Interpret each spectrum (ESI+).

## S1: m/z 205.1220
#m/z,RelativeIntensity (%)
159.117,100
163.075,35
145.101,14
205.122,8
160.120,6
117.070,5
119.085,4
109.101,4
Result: Composition C13H17O2+; not identified further. Estimated probability 1.00. It comes off at 244 s.
Peak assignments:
205.122: precursor
163.075: C10H11O2+ loss of C3H6
159.117: C12H15+ loss of CH2O2
145.101: C11H13+ loss of C2H4O2
117.070: C9H9+ loss of C4H8O2

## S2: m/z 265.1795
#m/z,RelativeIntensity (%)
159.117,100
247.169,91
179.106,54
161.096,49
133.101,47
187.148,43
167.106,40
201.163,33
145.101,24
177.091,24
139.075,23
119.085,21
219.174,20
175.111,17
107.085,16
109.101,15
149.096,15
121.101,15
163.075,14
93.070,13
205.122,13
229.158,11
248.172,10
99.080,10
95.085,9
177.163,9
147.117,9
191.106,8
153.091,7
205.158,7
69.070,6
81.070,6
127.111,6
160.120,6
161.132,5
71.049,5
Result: Composition C16H25O3+; not identified further. Estimated probability 1.00. It comes off at 246 s.
Peak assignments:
247.169: C16H23O2+ loss of H2O
229.158: C16H21O+ loss of 2 H2O
219.174: C15H23O+ loss of CH2O2
205.158: C14H21O+ loss of C2H4O2
205.122: C13H17O2+ loss of C3H8O
201.163: C15H21+ loss of CH2O2 + H2O
191.106: C12H15O2+ loss of C4H10O
187.148: C14H19+ loss of C2H6O3
179.106: C11H15O2+ loss of C5H10O
177.163: C13H21+ loss of C3H4O3
177.091: C11H13O2+ loss of C5H12O
175.111: C12H15O+ loss of C4H10O2
167.106: C10H15O2+ loss of C6H10O
163.075: C10H11O2+ loss of C6H14O
161.132: C12H17+ loss of C4H8O3
161.096: C11H13O+ loss of C5H12O2
159.117: C12H15+ loss of C4H10O3
153.091: C9H13O2+ loss of C7H12O
149.096: C10H13O+ loss of C6H12O2
147.117: C11H15+ loss of C5H10O3
145.101: C11H13+ loss of C5H12O3
139.075: C8H11O2+ loss of C8H14O
133.101: C10H13+ loss of C6H12O3
127.111: C8H15O+ loss of C8H10O2
119.085: C9H11+ loss of C7H14O3
109.101: C8H13+ loss of C8H12O3
107.085: C8H11+ loss of C8H14O3
99.080: C6H11O+ loss of C10H14O2
95.085: C7H11+ loss of C9H14O3
93.070: C7H9+ loss of C9H16O3
81.070: C6H9+ loss of C10H16O3
71.049: C4H7O+ loss of C12H18O2
69.070: C5H9+ loss of C11H16O3

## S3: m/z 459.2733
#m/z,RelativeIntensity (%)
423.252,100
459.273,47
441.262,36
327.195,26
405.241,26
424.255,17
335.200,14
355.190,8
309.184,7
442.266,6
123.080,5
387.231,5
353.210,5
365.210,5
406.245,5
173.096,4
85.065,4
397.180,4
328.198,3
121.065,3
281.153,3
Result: Composition C27H39O6+; not identified further. Likely class: Steroids and steroid derivatives. Estimated probability 0.99. It comes off at 246 s.
Peak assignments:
459.273: precursor
441.262: C27H37O5+ loss of H2O
423.252: C27H35O4+ loss of 2 H2O
405.241: C27H33O3+ loss of 3 H2O
387.231: C27H31O2+ loss of H8O4
365.210: C24H29O3+ loss of C3H10O3
355.190: C22H27O4+ loss of C5H12O2
353.210: C23H29O3+ loss of C4H10O3
327.195: C21H27O3+ loss of C6H12O3
309.184: C21H25O2+ loss of C6H14O4
173.096: C12H13O+
123.080: C8H11O+

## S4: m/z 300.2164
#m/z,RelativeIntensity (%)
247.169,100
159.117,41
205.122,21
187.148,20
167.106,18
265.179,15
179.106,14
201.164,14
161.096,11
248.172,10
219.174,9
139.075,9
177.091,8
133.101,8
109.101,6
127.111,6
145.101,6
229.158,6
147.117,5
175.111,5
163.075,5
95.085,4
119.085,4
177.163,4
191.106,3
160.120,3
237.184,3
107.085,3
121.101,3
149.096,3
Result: Ion C16H30NO4+, likely [M+NH4]+ of C16H26O4; structure open. Estimated probability 0.99. It comes off at 247 s.
Peak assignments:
265.179: C16H25O3+ loss of H2O + NH3
247.169: C16H23O2+ loss of 2 H2O + NH3
229.158: C16H21O+ loss of H9NO3
219.174: C15H23O+ loss of CH7NO3
205.122: C13H17O2+ loss of C3H13NO2
201.164: C15H21+ loss of CH9NO4
187.148: C14H19+ loss of C2H11NO4
167.106: C10H15O2+ loss of C6H15NO2
163.075: C10H11O2+ loss of C6H19NO2
161.096: C11H13O+ loss of C5H17NO3
159.117: C12H15+ loss of C4H15NO4
147.117: C11H15+ loss of C5H15NO4
145.101: C11H13+ loss of C5H17NO4
139.075: C8H11O2+ loss of C8H19NO2
133.101: C10H13+ loss of C6H17NO4
127.111: C8H15O+ loss of C8H15NO3
109.101: C8H13+ loss of C8H17NO4
95.085: C7H11+
Chance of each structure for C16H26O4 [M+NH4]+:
CC12CCC3C(C)(C)C(O)CC(O)C3(C)C1CC(=O)O2: 0.11
CC12CC(O)C3C(C)(C)C(O)CCC3(C)C1CC(=O)O2: 0.06
other: 0.83

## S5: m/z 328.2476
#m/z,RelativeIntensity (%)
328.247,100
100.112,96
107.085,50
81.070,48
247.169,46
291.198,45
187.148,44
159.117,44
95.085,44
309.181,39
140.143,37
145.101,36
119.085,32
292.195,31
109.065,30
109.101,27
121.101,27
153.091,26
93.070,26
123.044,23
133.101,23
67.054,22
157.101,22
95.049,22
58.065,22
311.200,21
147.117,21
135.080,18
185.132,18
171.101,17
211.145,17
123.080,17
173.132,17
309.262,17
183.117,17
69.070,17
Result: Composition C18H34NO4+; not identified further. Estimated probability 0.99. It comes off at 247 s.
Peak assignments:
328.247: precursor
247.169: C16H23O2+ loss of C2H11NO2
173.132: C13H17+ loss of C5H17NO4
171.101: C9H15O3+ loss of C9H19NO
159.117: C12H15+ loss of C6H19NO4
157.101: C12H13+ loss of C6H21NO4
153.091: C9H13O2+ loss of C9H21NO2
147.117: C11H15+ loss of C7H19NO4
145.101: C11H13+ loss of C7H21NO4
135.080: C9H11O+ loss of C9H23NO3
133.101: C10H13+ loss of C8H21NO4
123.080: C8H11O+
123.044: C7H7O2+
119.085: C9H11+
109.101: C8H13+
109.065: C7H9O+
107.085: C8H11+
95.085: C7H11+
95.049: C6H7O+
93.070: C7H9+
81.070: C6H9+
69.070: C5H9+
67.054: C5H7+

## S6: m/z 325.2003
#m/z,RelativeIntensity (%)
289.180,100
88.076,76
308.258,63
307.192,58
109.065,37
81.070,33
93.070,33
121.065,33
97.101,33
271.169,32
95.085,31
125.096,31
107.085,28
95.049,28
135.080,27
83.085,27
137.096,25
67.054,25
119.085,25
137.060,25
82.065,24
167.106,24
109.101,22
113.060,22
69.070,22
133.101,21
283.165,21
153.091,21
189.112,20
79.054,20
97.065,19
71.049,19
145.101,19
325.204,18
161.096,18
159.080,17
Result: Composition C18H29O5+; not identified further. Estimated probability 1.00. It comes off at 247 s.
Peak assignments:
325.204: precursor
289.180: C18H25O3+ loss of 2 H2O
271.169: C18H23O2+ loss of 3 H2O
189.112: C9H17O4+ loss of C9H12O
167.106: C10H15O2+ loss of C8H14O3
161.096: C11H13O+ loss of C7H16O4
159.080: C11H11O+ loss of C7H18O4
153.091: C9H13O2+ loss of C9H16O3
145.101: C11H13+ loss of C7H16O5
137.096: C9H13O+ loss of C9H16O4
137.060: C8H9O2+ loss of C10H20O3
135.080: C9H11O+ loss of C9H18O4
133.101: C10H13+ loss of C8H16O5
125.096: C8H13O+
121.065: C8H9O+
119.085: C9H11+
113.060: C6H9O2+
109.101: C8H13+
109.065: C7H9O+
107.085: C8H11+
97.101: C7H13+
97.065: C6H9O+
95.085: C7H11+
95.049: C6H7O+
93.070: C7H9+
83.085: C6H11+
81.070: C6H9+
79.054: C6H7+
71.049: C4H7O+
69.070: C5H9+
67.054: C5H7+

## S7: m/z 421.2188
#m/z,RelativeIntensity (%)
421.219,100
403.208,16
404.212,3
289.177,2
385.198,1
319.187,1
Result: Ion C21H34NaO7+, likely [M+Na]+ of C21H34O7; structure open. Estimated probability 0.98. It comes off at 247 s.
Peak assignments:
421.219: precursor
403.208: C21H32NaO6+ loss of H2O
319.187: C17H28NaO4+ loss of C4H6O3
289.177: C16H26NaO3+ loss of C5H8O4

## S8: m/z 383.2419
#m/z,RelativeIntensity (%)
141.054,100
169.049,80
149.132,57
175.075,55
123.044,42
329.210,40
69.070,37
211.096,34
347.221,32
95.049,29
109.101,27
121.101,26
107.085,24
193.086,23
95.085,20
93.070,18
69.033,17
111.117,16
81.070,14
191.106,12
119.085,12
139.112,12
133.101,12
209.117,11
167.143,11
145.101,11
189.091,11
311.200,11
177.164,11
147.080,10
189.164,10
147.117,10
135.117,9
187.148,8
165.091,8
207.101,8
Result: Composition C21H35O6+; not identified further. Estimated probability 0.99. It comes off at 248 s.
Peak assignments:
347.221: C21H31O4+ loss of 2 H2O
329.210: C21H29O3+ loss of 3 H2O
311.200: C21H27O2+ loss of H8O4
211.096: C11H15O4+ loss of C10H20O2
209.117: C12H17O3+ loss of C9H18O3
207.101: C12H15O3+ loss of C9H20O3
193.086: C11H13O3+ loss of C10H22O3
191.106: C12H15O2+ loss of C9H20O4
189.164: C14H21+ loss of C7H14O6
189.091: C12H13O2+ loss of C9H22O4
187.148: C14H19+ loss of C7H16O6
177.164: C13H21+
175.075: C11H11O2+
169.049: C8H9O4+
167.143: C11H19O+
165.091: C10H13O2+
149.132: C11H17+
147.117: C11H15+
147.080: C10H11O+
145.101: C11H13+
141.054: C7H9O3+
139.112: C9H15O+
135.117: C10H15+
133.101: C10H13+
123.044: C7H7O2+
119.085: C9H11+
111.117: C8H15+
109.101: C8H13+
107.085: C8H11+
95.085: C7H11+
95.049: C6H7O+
93.070: C7H9+
81.070: C6H9+
69.070: C5H9+
69.033: C4H5O+

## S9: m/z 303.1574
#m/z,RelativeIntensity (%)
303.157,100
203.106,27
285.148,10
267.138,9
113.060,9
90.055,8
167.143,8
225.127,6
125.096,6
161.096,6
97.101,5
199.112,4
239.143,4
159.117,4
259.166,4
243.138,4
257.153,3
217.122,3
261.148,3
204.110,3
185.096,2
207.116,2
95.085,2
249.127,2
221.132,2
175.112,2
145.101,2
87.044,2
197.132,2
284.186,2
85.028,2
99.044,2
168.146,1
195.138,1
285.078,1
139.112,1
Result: Composition C18H23O4+; not identified further. Possibly formed in the source. Estimated probability 0.97. It comes off at 250 s.
Peak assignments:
303.157: precursor
285.148: C18H21O3+ loss of H2O
267.138: C18H19O2+ loss of 2 H2O
261.148: C16H21O3+ loss of C2H2O
257.153: C17H21O2+ loss of CH2O2
249.127: C18H17O+ loss of 3 H2O
243.138: C16H19O2+ loss of C2H4O2
239.143: C17H19O+ loss of CH2O2 + H2O
225.127: C16H17O+ loss of C2H6O3
221.132: C17H17+ loss of CH6O4
217.122: C14H17O2+ loss of C4H6O2
207.116: C16H15+ loss of C2H8O4
203.106: C13H15O2+ loss of C5H8O2
199.112: C14H15O+ loss of C4H8O3
197.132: C15H17+ loss of C3H6O4
195.138: C12H19O2+ loss of C6H4O2
185.096: C13H13O+ loss of C5H10O3
175.112: C12H15O+ loss of C6H8O3
167.143: C11H19O+ loss of C7H4O3
161.096: C11H13O+ loss of C7H10O3
159.117: C12H15+ loss of C6H8O4
145.101: C11H13+ loss of C7H10O4
139.112: C9H15O+ loss of C9H8O3
125.096: C8H13O+ loss of C10H10O3
113.060: C6H9O2+ loss of C12H14O2
99.044: C5H7O2+
97.101: C7H13+
95.085: C7H11+
87.044: C4H7O2+
85.028: C4H5O2+

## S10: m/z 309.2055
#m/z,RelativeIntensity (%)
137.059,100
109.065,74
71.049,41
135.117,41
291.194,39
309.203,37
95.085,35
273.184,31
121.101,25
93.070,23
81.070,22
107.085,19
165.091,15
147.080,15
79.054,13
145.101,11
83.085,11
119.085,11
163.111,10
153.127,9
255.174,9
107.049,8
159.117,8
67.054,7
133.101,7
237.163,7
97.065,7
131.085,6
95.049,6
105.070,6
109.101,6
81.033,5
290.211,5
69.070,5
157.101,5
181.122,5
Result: Composition C18H29O4+; not identified further. Estimated probability 0.99. It comes off at 251 s.
Peak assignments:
309.203: precursor
291.194: C18H27O3+ loss of H2O
273.184: C18H25O2+ loss of 2 H2O
255.174: C18H23O+ loss of 3 H2O
237.163: C18H21+ loss of H8O4
181.122: C11H17O2+ loss of C7H12O2
165.091: C10H13O2+ loss of C8H16O2
163.111: C11H15O+ loss of C7H14O3
159.117: C12H15+ loss of C6H14O4
157.101: C12H13+ loss of C6H16O4
153.127: C10H17O+ loss of C8H12O3
147.080: C10H11O+ loss of C8H18O3
145.101: C11H13+ loss of C7H16O4
137.059: C8H9O2+ loss of C10H20O2
135.117: C10H15+ loss of C8H14O4
133.101: C10H13+ loss of C8H16O4
131.085: C10H11+ loss of C8H18O4
119.085: C9H11+ loss of C9H18O4
109.101: C8H13+
109.065: C7H9O+
107.085: C8H11+
107.049: C7H7O+
105.070: C8H9+
97.065: C6H9O+
95.085: C7H11+
95.049: C6H7O+
93.070: C7H9+
83.085: C6H11+
81.070: C6H9+
81.033: C5H5O+
79.054: C6H7+
71.049: C4H7O+
69.070: C5H9+
67.054: C5H7+

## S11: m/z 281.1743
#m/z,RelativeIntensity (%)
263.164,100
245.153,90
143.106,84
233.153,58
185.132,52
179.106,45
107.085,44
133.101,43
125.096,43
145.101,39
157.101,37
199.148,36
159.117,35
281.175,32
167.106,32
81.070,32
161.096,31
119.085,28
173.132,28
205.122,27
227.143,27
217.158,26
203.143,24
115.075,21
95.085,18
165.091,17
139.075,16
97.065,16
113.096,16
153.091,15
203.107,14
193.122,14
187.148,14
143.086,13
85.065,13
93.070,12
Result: Composition C16H25O4+; not identified further. Estimated probability 1.00. It comes off at 251 s.
Peak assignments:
281.175: precursor
263.164: C16H23O3+ loss of H2O
245.153: C16H21O2+ loss of 2 H2O
233.153: C15H21O2+ loss of CH4O2
227.143: C16H19O+ loss of 3 H2O
217.158: C15H21O+ loss of CH2O2 + H2O
205.122: C13H17O2+ loss of C3H8O2
203.143: C14H19O+ loss of C2H6O3
203.107: C13H15O2+ loss of C3H10O2
199.148: C15H19+ loss of CH6O4
193.122: C12H17O2+ loss of C4H8O2
187.148: C14H19+ loss of C2H6O4
185.132: C14H17+ loss of C2H8O4
179.106: C11H15O2+ loss of C5H10O2
173.132: C13H17+ loss of C3H8O4
167.106: C10H15O2+ loss of C6H10O2
165.091: C10H13O2+ loss of C6H12O2
161.096: C11H13O+ loss of C5H12O3
159.117: C12H15+ loss of C4H10O4
153.091: C9H13O2+ loss of C7H12O2
145.101: C11H13+ loss of C5H12O4
143.106: C8H15O2+ loss of C8H10O2
143.086: C11H11+ loss of C5H14O4
139.075: C8H11O2+ loss of C8H14O2
133.101: C10H13+ loss of C6H12O4
125.096: C8H13O+ loss of C8H12O3
119.085: C9H11+ loss of C7H14O4
115.075: C6H11O2+ loss of C10H14O2
113.096: C7H13O+ loss of C9H12O3
107.085: C8H11+ loss of C8H14O4
97.065: C6H9O+ loss of C10H16O3
95.085: C7H11+ loss of C9H14O4
93.070: C7H9+ loss of C9H16O4
85.065: C5H9O+ loss of C11H16O3
81.070: C6H9+

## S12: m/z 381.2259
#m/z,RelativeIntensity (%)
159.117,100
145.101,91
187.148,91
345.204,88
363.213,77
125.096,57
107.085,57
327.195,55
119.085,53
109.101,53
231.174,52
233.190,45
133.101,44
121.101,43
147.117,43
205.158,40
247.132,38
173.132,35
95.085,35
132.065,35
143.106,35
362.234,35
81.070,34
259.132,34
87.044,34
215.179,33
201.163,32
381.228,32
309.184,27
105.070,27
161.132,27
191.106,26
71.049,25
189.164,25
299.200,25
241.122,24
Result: Composition C21H33O6+; not identified further. Estimated probability 0.93. It comes off at 252 s.
Peak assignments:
381.228: precursor
345.204: C21H29O4+ loss of 2 H2O
327.195: C21H27O3+ loss of 3 H2O
309.184: C21H25O2+ loss of H8O4
299.200: C20H27O2+ loss of CH6O4
247.132: C15H19O3+ loss of C6H14O3
233.190: C16H25O+ loss of C5H8O5
231.174: C16H23O+ loss of C5H10O5
215.179: C16H23+ loss of C5H10O6
205.158: C14H21O+ loss of C7H12O5
201.163: C15H21+ loss of C6H12O6
191.106: C12H15O2+ loss of C9H18O4
189.164: C14H21+ loss of C7H12O6
187.148: C14H19+ loss of C7H14O6
173.132: C13H17+
161.132: C12H17+
159.117: C12H15+
147.117: C11H15+
145.101: C11H13+
143.106: C8H15O2+
133.101: C10H13+
125.096: C8H13O+
119.085: C9H11+
109.101: C8H13+
107.085: C8H11+
105.070: C8H9+
95.085: C7H11+
87.044: C4H7O2+
81.070: C6H9+
71.049: C4H7O+

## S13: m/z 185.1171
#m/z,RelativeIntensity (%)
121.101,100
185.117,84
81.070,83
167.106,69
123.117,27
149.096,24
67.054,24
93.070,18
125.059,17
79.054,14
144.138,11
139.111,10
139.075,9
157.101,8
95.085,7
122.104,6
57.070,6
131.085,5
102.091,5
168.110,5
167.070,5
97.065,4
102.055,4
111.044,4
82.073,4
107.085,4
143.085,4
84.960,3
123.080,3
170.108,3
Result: Ion C10H17O3+, likely [M+H]+ of C10H16O3; structure open. Estimated probability 0.94. It comes off at 253 s.
Peak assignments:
185.117: precursor
167.106: C10H15O2+ loss of H2O
149.096: C10H13O+ loss of 2 H2O
139.111: C9H15O+ loss of CH2O2
139.075: C8H11O2+ loss of C2H6O
131.085: C10H11+ loss of 3 H2O
125.059: C7H9O2+ loss of C3H8O
123.117: C9H15+ loss of CH2O3
111.044: C6H7O2+ loss of C4H10O
97.065: C6H9O+ loss of C4H8O2
95.085: C7H11+ loss of C3H6O3
93.070: C7H9+ loss of C3H8O3
81.070: C6H9+ loss of C4H8O3
79.054: C6H7+ loss of C4H10O3
67.054: C5H7+ loss of C5H10O3
57.070: C4H9+ loss of C6H8O3

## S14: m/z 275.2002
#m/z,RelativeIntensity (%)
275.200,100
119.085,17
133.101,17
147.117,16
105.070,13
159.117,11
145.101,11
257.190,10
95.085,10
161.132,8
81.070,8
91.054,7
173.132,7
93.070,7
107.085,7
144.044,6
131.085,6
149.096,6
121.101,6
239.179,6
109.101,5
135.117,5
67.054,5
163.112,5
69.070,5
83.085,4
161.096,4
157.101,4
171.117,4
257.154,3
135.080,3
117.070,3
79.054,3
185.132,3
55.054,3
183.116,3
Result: Composition C18H27O2+; not identified further. Estimated probability 1.00. It comes off at 253 s.
Peak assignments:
275.200: precursor
257.190: C18H25O+ loss of H2O
239.179: C18H23+ loss of 2 H2O
185.132: C14H17+ loss of C4H10O2
173.132: C13H17+ loss of C5H10O2
171.117: C13H15+ loss of C5H12O2
163.112: C11H15O+ loss of C7H12O
161.132: C12H17+ loss of C6H10O2
161.096: C11H13O+ loss of C7H14O
159.117: C12H15+ loss of C6H12O2
157.101: C12H13+ loss of C6H14O2
149.096: C10H13O+ loss of C8H14O
147.117: C11H15+ loss of C7H12O2
145.101: C11H13+ loss of C7H14O2
135.117: C10H15+ loss of C8H12O2
135.080: C9H11O+ loss of C9H16O
133.101: C10H13+ loss of C8H14O2
131.085: C10H11+ loss of C8H16O2
119.085: C9H11+ loss of C9H16O2
117.070: C9H9+ loss of C9H18O2
109.101: C8H13+ loss of C10H14O2
107.085: C8H11+ loss of C10H16O2
105.070: C8H9+ loss of C10H18O2
95.085: C7H11+ loss of C11H16O2
93.070: C7H9+ loss of C11H18O2
91.054: C7H7+ loss of C11H20O2
83.085: C6H11+ loss of C12H16O2
81.070: C6H9+ loss of C12H18O2
79.054: C6H7+ loss of C12H20O2
69.070: C5H9+
67.054: C5H7+
55.054: C4H7+

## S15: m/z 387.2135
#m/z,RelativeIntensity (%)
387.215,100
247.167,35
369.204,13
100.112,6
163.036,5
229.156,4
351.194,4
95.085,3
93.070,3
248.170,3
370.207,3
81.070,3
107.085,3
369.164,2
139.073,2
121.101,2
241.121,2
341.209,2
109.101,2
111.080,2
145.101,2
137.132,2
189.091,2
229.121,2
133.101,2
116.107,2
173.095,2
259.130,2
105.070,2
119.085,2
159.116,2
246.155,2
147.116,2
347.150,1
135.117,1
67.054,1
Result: Ion C21H32NaO5+, likely [M+Na]+ of C21H32O5; structure open. Estimated probability 0.98. It comes off at 254 s.
Peak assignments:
387.215: precursor
341.209: C20H30NaO3+ loss of CH2O2
259.130: C14H20NaO3+ loss of C7H12O2
247.167: C14H24NaO2+ loss of C7H8O3
229.156: C14H22NaO+ loss of C7H10O4
229.121: C15H17O2+ loss of C6H15NaO3
189.091: C12H13O2+ loss of C9H19NaO3
173.095: C12H13O+
163.036: C7H8NaO3+
159.116: C12H15+
147.116: C11H15+
145.101: C11H13+
139.073: C6H12NaO2+
137.132: C10H17+
135.117: C10H15+
133.101: C10H13+
119.085: C9H11+
111.080: C7H11O+
109.101: C8H13+
107.085: C8H11+
105.070: C8H9+
95.085: C7H11+
93.070: C7H9+
81.070: C6H9+
67.054: C5H7+

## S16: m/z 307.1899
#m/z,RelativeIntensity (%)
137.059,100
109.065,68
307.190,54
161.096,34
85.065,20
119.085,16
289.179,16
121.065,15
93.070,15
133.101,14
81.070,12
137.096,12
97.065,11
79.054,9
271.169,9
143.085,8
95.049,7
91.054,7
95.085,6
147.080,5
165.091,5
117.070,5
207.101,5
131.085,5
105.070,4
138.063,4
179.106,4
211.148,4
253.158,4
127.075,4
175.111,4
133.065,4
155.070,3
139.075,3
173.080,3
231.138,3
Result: Composition C18H27O4+; not identified further. Estimated probability 0.99. It comes off at 254 s.
Peak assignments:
307.190: precursor
289.179: C18H25O3+ loss of H2O
271.169: C18H23O2+ loss of 2 H2O
211.148: C16H19+ loss of C2H8O4
207.101: C12H15O3+ loss of C6H12O
179.106: C11H15O2+ loss of C7H12O2
165.091: C10H13O2+ loss of C8H14O2
161.096: C11H13O+ loss of C7H14O3
147.080: C10H11O+ loss of C8H16O3
143.085: C11H11+ loss of C7H16O4
137.096: C9H13O+ loss of C9H14O3
137.059: C8H9O2+ loss of C10H18O2
133.101: C10H13+ loss of C8H14O4
131.085: C10H11+ loss of C8H16O4
121.065: C8H9O+ loss of C10H18O3
119.085: C9H11+ loss of C9H16O4
117.070: C9H9+ loss of C9H18O4
109.065: C7H9O+ loss of C11H18O3
105.070: C8H9+
97.065: C6H9O+
95.085: C7H11+
95.049: C6H7O+
93.070: C7H9+
91.054: C7H7+
85.065: C5H9O+
81.070: C6H9+
79.054: C6H7+

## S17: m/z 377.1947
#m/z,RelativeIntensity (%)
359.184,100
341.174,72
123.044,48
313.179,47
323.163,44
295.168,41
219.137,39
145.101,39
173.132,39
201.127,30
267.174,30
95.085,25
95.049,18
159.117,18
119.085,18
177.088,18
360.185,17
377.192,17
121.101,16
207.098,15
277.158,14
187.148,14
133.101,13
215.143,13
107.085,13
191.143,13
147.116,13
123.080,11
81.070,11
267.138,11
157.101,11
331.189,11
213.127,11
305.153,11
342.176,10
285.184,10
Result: Composition C21H29O6+; not identified further. Likely class: Prenol lipids. Estimated probability 0.99. It comes off at 255 s.
Peak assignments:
377.192: precursor
359.184: C21H27O5+ loss of H2O
341.174: C21H25O4+ loss of 2 H2O
331.189: C20H27O4+ loss of CH2O2
323.163: C21H23O3+ loss of 3 H2O
313.179: C20H25O3+ loss of CH2O2 + H2O
305.153: C21H21O2+ loss of H8O4
295.168: C20H23O2+ loss of CH6O4
285.184: C19H25O2+ loss of C2H4O4
277.158: C20H21O+ loss of CH8O5
267.174: C19H23O+ loss of C2H6O5
267.138: C18H19O2+ loss of C3H10O4
219.137: C14H19O2+ loss of C7H10O4
215.143: C15H19O+ loss of C6H10O5
213.127: C15H17O+ loss of C6H12O5
201.127: C14H17O+ loss of C7H12O5
191.143: C13H19O+ loss of C8H10O5
187.148: C14H19+ loss of C7H10O6
173.132: C13H17+
159.117: C12H15+
157.101: C12H13+
147.116: C11H15+
145.101: C11H13+
133.101: C10H13+
123.080: C8H11O+
123.044: C7H7O2+
119.085: C9H11+
107.085: C8H11+
95.085: C7H11+
95.049: C6H7O+
81.070: C6H9+

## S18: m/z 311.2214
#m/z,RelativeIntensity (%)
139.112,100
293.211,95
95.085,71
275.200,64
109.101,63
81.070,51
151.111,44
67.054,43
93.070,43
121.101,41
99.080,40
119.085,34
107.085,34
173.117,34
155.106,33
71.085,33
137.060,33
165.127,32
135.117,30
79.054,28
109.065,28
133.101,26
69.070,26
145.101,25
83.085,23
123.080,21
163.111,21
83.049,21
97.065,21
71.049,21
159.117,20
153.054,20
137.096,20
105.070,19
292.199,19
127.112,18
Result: Composition C18H31O4+; not identified further. Estimated probability 1.00. It comes off at 256 s.
Peak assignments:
293.211: C18H29O3+ loss of H2O
275.200: C18H27O2+ loss of 2 H2O
173.117: C9H17O3+ loss of C9H14O
165.127: C11H17O+ loss of C7H14O3
163.111: C11H15O+ loss of C7H16O3
159.117: C12H15+ loss of C6H16O4
155.106: C9H15O2+ loss of C9H16O2
153.054: C8H9O3+ loss of C10H22O
151.111: C10H15O+ loss of C8H16O3
145.101: C11H13+ loss of C7H18O4
139.112: C9H15O+ loss of C9H16O3
137.096: C9H13O+ loss of C9H18O3
137.060: C8H9O2+ loss of C10H22O2
135.117: C10H15+ loss of C8H16O4
133.101: C10H13+ loss of C8H18O4
127.112: C8H15O+ loss of C10H16O3
123.080: C8H11O+ loss of C10H20O3
119.085: C9H11+ loss of C9H20O4
109.101: C8H13+
109.065: C7H9O+
107.085: C8H11+
105.070: C8H9+
99.080: C6H11O+
97.065: C6H9O+
95.085: C7H11+
93.070: C7H9+
83.085: C6H11+
83.049: C5H7O+
81.070: C6H9+
79.054: C6H7+
71.085: C5H11+
71.049: C4H7O+
69.070: C5H9+
67.054: C5H7+

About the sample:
Organism: Alternaria
Acquired on: Q Exactive
Study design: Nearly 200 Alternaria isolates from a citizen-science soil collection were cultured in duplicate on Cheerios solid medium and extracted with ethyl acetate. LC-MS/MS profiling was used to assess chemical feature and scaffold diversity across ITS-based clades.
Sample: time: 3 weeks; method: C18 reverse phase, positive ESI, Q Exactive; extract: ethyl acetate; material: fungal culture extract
Dataset: Chemical and Genetic Fungal Diversity
